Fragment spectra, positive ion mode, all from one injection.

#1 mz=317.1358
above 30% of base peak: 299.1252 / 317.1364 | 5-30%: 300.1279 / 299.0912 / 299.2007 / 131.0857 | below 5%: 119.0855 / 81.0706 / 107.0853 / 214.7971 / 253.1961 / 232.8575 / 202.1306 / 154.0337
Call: C16H22NaO5+; most likely C16H22O5 as [M+Na]+. No structure assigned. Confidence 0.94. Eluted at 221 s.
Assigned peaks: 119.0855 C9H11+; 131.0857 C10H11+; 299.1252 C16H20NaO4+ (loss of H2O); 317.1364 precursor

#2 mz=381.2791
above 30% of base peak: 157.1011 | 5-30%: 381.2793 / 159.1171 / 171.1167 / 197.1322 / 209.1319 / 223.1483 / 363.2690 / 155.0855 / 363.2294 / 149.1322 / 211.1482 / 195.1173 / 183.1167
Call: Tentative composition C26H37O2+. Confidence 0.53. Eluted at 222 s.
Assigned peaks: 149.1322 C11H17+; 155.0855 C12H11+; 157.1011 C12H13+; 159.1171 C12H15+; 171.1167 C13H15+; 183.1167 C14H15+; 195.1173 C15H15+; 197.1322 C15H17+; 209.1319 C16H17+; 211.1482 C16H19+; 223.1483 C17H19+; 363.2690 C26H35O+ (loss of H2O); 381.2793 precursor

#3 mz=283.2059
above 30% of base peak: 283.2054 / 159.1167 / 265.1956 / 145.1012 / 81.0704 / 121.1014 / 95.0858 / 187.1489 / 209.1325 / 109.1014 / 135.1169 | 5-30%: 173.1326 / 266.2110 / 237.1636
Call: Ion formula C20H27O+; adduct and structure open. Confidence 1.00. Eluted at 224 s.
Assigned peaks: 81.0704 C6H9+; 95.0858 C7H11+; 109.1014 C8H13+; 121.1014 C9H13+; 135.1169 C10H15+; 145.1012 C11H13+; 159.1167 C12H15+; 173.1326 C13H17+; 187.1489 C14H19+ (loss of C6H8O); 209.1325 C16H17+ (loss of C4H10O); 237.1636 C18H21+ (loss of C2H6O); 265.1956 C20H25+ (loss of H2O); 283.2054 precursor

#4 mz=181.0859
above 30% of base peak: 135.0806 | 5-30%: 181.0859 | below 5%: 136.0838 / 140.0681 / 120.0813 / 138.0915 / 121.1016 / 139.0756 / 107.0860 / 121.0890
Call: C10H13O3+; most likely C10H12O3 as [M+H]+. No structure assigned. Confidence 0.94. Eluted at 225 s.
Assigned peaks: 135.0806 C9H11O+ (loss of CH2O2); 181.0859 precursor

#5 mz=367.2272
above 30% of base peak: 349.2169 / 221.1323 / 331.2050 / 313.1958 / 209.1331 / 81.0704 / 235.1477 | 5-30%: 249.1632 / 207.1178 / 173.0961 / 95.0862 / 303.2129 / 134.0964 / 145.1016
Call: Ion formula C24H31O3+; adduct and structure open. Class: Steroids and steroid derivatives. Confidence 0.97. Eluted at 225 s.
Assigned peaks: 81.0704 C6H9+; 95.0862 C7H11+; 145.1016 C11H13+; 173.0961 C12H13O+; 207.1178 C16H15+; 209.1331 C16H17+; 221.1323 C17H17+; 235.1477 C18H19+; 313.1958 C24H25+ (loss of 3 H2O); 331.2050 C24H27O+ (loss of 2 H2O); 349.2169 C24H29O2+ (loss of H2O)

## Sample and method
Sample origin: Rattus norvegicus
MS platform: Q Exactive
Extract: methanol-water methanol-water (1:1)
Material: feces
Latitude and longitude as deposited: 42.06 N, 87.67 W
Time: time point 4
Method: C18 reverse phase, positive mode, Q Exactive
Strain: Sprague Dawley
Sleep: ad libitum
Treatment: control diet
Title: ONR Primary - Stool and Plasma
